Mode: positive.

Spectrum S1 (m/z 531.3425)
strong (>30%): 144.0810 [C10H10N+] 244.1697 [C16H22NO+] 330.2066 [C20H28NO3+] 495.3221 [C30H43N2O4+ (loss of 2 H2O)] 513.3322 [C30H45N2O5+ (loss of H2O)]
medium (5-30%): 81.0706 [C6H9+] 93.0705 [C7H9+] 95.0861 [C7H11+] 109.1018 [C8H13+] 130.0655 [C9H8N+] 155.1070 [C9H15O2+] 168.0809 [C12H10N+] 173.1175 [C9H17O3+] 180.0810 [C13H10N+] 188.0708 [C11H10NO2+] 226.1599 [C16H20N+] 300.1968 [C19H26NO2+] 310.1803 [C20H24NO2+] 312.1960 [C20H26NO2+] 327.2077 [C20H27N2O2+] 396.2176 478.2952 [C30H40NO4+ (loss of 2 H2O + NH3)]
-> Level 4: C30H46N2O6 | [M+H]+. RT = 7.2 min

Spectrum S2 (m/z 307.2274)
strong (>30%): 111.0809 [C7H11O+]
medium (5-30%): 79.0549 [C6H7+] 81.0706 [C6H9+] 83.0861 [C6H11+] 93.0705 [C7H9+] 95.0497 [C6H7O+] 95.0861 [C7H11+] 97.0653 [C6H9O+] 105.0704 [C8H9+] 107.0860 [C8H11+] 119.0859 [C9H11+] 123.0807 [C8H11O+] 125.0963 [C8H13O+] 133.1013 [C10H13+] 145.1014 [C11H13+] 147.1171 [C11H15+] 149.0962 [C10H13O+] 151.1118 [C10H15O+] 159.1170 [C12H15+] 163.1118 [C11H15O+] 275.2007 [C18H27O2+ (loss of CH4O)] 307.2272 [C19H31O3+ (precursor)]
-> Ion formula C19H31O3+; adduct and structure open. RT = 7.2 min

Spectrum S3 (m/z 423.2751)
strong (>30%): 405.2639 [C24H37O5+ (loss of H2O)]
medium (5-30%): 81.0705 [C6H9+] 93.0704 [C7H9+] 95.0860 [C7H11+] 105.0703 [C8H9+] 107.0859 [C8H11+] 121.1014 [C9H13+] 131.0857 [C10H11+] 133.1013 [C10H13+] 135.1169 [C10H15+] 145.1012 [C11H13+] 147.1169 [C11H15+] 159.1169 [C12H15+] 199.1483 [C15H19+] 305.2264 [C23H29+] 323.2369 [C23H31O+] 333.2216 [C24H29O+ (loss of H10O5)] 341.2475 [C23H33O2+ (loss of CH6O4)] 351.2318 [C24H31O2+ (loss of H8O4)] 369.2427 [C24H33O3+ (loss of 3 H2O)] 387.2540 [C24H35O4+ (loss of 2 H2O)] 423.2751 [C24H39O6+ (precursor)]
-> C24H39O6+; most likely C24H38O6 as [M+H]+. No structure assigned. RT = 7.2 min

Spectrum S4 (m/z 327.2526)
strong (>30%): 81.0705 [C6H9+] 93.0705 [C7H9+] 95.0861 [C7H11+] 99.0809 [C6H11O+] 107.0860 [C8H11+] 109.1016 [C8H13+] 121.1015 [C9H13+] 135.1170 [C10H15+] 141.1275 [C9H17O+] 277.2166 [C18H29O2+ (loss of CH6O2)] 295.2268 [C18H31O3+ (loss of CH4O)]
medium (5-30%): 79.0548 [C6H7+] 83.0862 [C6H11+] 97.1017 [C7H13+] 119.0858 [C9H11+] 125.0964 [C8H13O+] 133.1013 [C10H13+] 147.1171 [C11H15+] 151.1119 [C10H15O+] 169.1223 [C10H17O2+] 259.2060 [C18H27O+ (loss of CH8O3)] 291.1962
-> C19H35O4+; most likely C19H34O4 as [M+H]+. No structure assigned. Class: Fatty Acyls. RT = 7.2 min.
Structure candidates for C19H34O4 [M+H]+, most likely first: CCCCCC(=O)CCCC(=O)CCCCCCCC(=O)OC (in silico) (0.09); methyl 9,12-dioxooctadecanoate, CCCCCCC(=O)CCC(=O)CCCCCCCC(=O)OC (0.07); not listed (0.84)

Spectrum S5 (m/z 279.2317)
strong (>30%): 81.0706 [C6H9+] 95.0861 [C7H11+] 109.1016 [C8H13+]
medium (5-30%): 79.0549 [C6H7+] 83.0862 [C6H11+] 93.0705 [C7H9+] 107.0860 [C8H11+] 119.0857 [C9H11+] 121.1015 [C9H13+] 123.1172 [C9H15+] 131.0857 [C10H11+] 133.1013 [C10H13+] 135.1171 [C10H15+] 137.1326 [C10H17+] 145.1013 [C11H13+] 147.1171 [C11H15+] 149.0965 [C10H13O+] 149.1327 [C11H17+] 159.1168 173.1326 177.1277 [C12H17O+] 261.2220 [C18H29O+ (loss of H2O)]
-> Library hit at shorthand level: FA 18:3 | C18H30O2 | [M+H]+. Class: fatty acid. RT = 7.2 min

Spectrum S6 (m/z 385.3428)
strong (>30%): 350.3054 [C22H40NO2+ (loss of H2O + NH3)] 367.3320 [C22H43N2O2+ (loss of H2O)]
medium (5-30%): 385.3420 [C22H45N2O3+ (precursor)]
weak (<5%): 79.0548 81.0705 83.0861 93.0703 95.0860 [C7H11+] 97.1016 98.0606 107.0859 109.1016 121.1015 135.1169 149.1324 188.1436 192.1021 233.2263 280.2632 303.1958 332.2945 339.1705
-> C22H45N2O3+; most likely C22H44N2O3 as [M+H]+. No structure assigned. RT = 7.2 min

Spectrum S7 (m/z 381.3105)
strong (>30%): 346.2742 [C22H36NO2+ (loss of H2O + NH3)] 363.3007 [C22H39N2O2+ (loss of H2O)] 381.3103 [C22H41N2O3+ (precursor)]
medium (5-30%): 81.0705 [C6H9+] 113.0601 [C6H9O2+] 151.0755 [C9H11O2+] 163.0755 [C10H11O2+] 247.2058 [C17H27O+] 275.2006 292.2272 [C18H30NO2+ (loss of C4H11NO)] 363.2140 364.2844 [C22H38NO3+ (loss of NH3)]
weak (<5%): 93.0705 [C7H9+] 95.0859 [C7H11+] 109.1016 [C8H13+] 121.1016 [C9H13+] 149.0962 [C10H13O+] 223.2053 [C15H27O+] 229.1952 257.1900 265.2167 [C17H29O2+] 319.2244
-> Ion formula C22H41N2O3+; adduct and structure open. RT = 7.2 min

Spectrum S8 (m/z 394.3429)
strong (>30%): 100.0762 [C5H10NO+] 394.3428 [C23H44N3O2+ (precursor)]
medium (5-30%): 278.2480 [C18H32NO+]
weak (<5%): 81.0706 95.0860 99.0922 105.0705 109.1016 117.1029 171.1494 264.2327 281.1361 295.2749 348.2896 376.2127 376.3326 377.3168 [C23H41N2O2+ (loss of NH3)]
-> C23H44N3O2+; most likely C23H43N3O2 as [M+H]+. No structure assigned. RT = 7.3 min.
Structure candidates for C23H43N3O2 [M+H]+, most likely first: CCCCCC=CCC=CCCCC(=O)NCCCCNCCCNC(C)=O (in silico) (0.15); not listed (0.85)

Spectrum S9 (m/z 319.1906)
strong (>30%): 165.0910 [C10H13O2+]
medium (5-30%): 125.0963 [C8H13O+] 149.0962 [C10H13O+] 177.0910 [C11H13O2+] 189.0910 [C12H13O2+] 191.1067 [C12H15O2+] 203.1066 [C13H15O2+] 273.1484 [C17H21O3+ (loss of C2H6O)] 283.1692 [C19H23O2+ (loss of 2 H2O)] 301.1798 [C19H25O3+ (loss of H2O)] 319.1901 [C19H27O4+ (precursor)]
weak (<5%): 93.0704 [C7H9+] 97.1017 107.0859 109.1015 137.0961 [C9H13O+] 175.1117 199.1118 205.1222 [C13H17O2+] 255.1740 [C18H23O+ (loss of CH2O2 + H2O)] 273.1845 [C18H25O2+ (loss of CH2O2)] 291.1591
-> Ion formula C19H27O4+; adduct and structure open. RT = 7.3 min

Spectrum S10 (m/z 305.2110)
strong (>30%): 125.0964 [C8H13O+] 135.1170 [C10H15+] 147.1169 [C11H15+] 149.1326 [C11H17+] 159.1169 [C12H15+] 223.1333 [C13H19O3+ (loss of C6H10)] 235.1329 [C14H19O3+ (loss of C5H10)] 305.2107 [C19H29O3+ (precursor)]
medium (5-30%): 81.0705 [C6H9+] 93.0704 [C7H9+] 95.0861 [C7H11+] 105.0704 [C8H9+] 107.0859 [C8H11+] 111.0808 [C7H11O+] 119.0858 [C9H11+] 121.1014 [C9H13+] 133.1013 [C10H13+] 153.0911 [C9H13O2+] 161.1325 [C12H17+] 205.1223 [C13H17O2+] 217.1224 [C14H17O2+ (loss of C5H12O)] 229.1951 [C17H25+ (loss of C2H4O3)]
-> Ion formula C19H29O3+; adduct and structure open. RT = 7.3 min

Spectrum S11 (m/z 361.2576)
strong (>30%): 275.2006 [C18H27O2+ (loss of CH10O4)] 293.2111 [C18H29O3+ (loss of CH8O3)]
medium (5-30%): 81.0705 [C6H9+] 93.0704 [C7H9+] 95.0861 [C7H11+] 107.0859 [C8H11+] 109.1016 [C8H13+] 121.1014 [C9H13+] 131.0857 [C10H11+] 133.1013 [C10H13+] 135.1169 [C10H15+] 145.1013 [C11H13+] 147.1169 [C11H15+] 149.0962 [C10H13O+] 153.0912 [C9H13O2+] 167.1067 [C10H15O2+] 173.1174 [C9H17O3+] 239.1797 257.1901 [C18H25O+] 289.2162 [C19H29O2+ (loss of H8O4)] 307.2269 [C19H31O3+ (loss of 3 H2O)] 325.2387 [C19H33O4+ (loss of 2 H2O)]
-> C19H37O6+; most likely C19H36O6 as [M+H]+. No structure assigned. Class: Fatty Acyls. RT = 7.3 min

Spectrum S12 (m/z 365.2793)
strong (>30%): 204.1749 [C14H22N+] 267.2068 [C15H27N2O2+ (loss of C6H10O)] 365.2778 [C21H37N2O3+ (precursor)]
medium (5-30%): 84.0814 [C5H10N+] 99.0810 [C6H11O+] 130.0864 [C6H12NO2+] 138.1278 [C9H16N+] 222.1857 [C14H24NO+]
weak (<5%): 81.0704 93.0705 95.0860 105.0704 122.0966 133.1012 190.1593 221.2016 253.1916 299.1166 318.1851 329.2115 347.2192 347.2657
-> C21H37N2O3+; most likely C21H36N2O3 as [M+H]+. No structure assigned. Class: Carboxylic acids and derivatives. RT = 7.3 min

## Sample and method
Sample origin: Mus musculus
Mass spectrometer: Q Exactive
Study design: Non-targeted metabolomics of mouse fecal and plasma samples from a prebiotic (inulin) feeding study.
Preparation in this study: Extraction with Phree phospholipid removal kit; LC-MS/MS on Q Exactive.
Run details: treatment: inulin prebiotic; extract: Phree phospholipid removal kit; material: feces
Title: Plasma and Fecal Samples
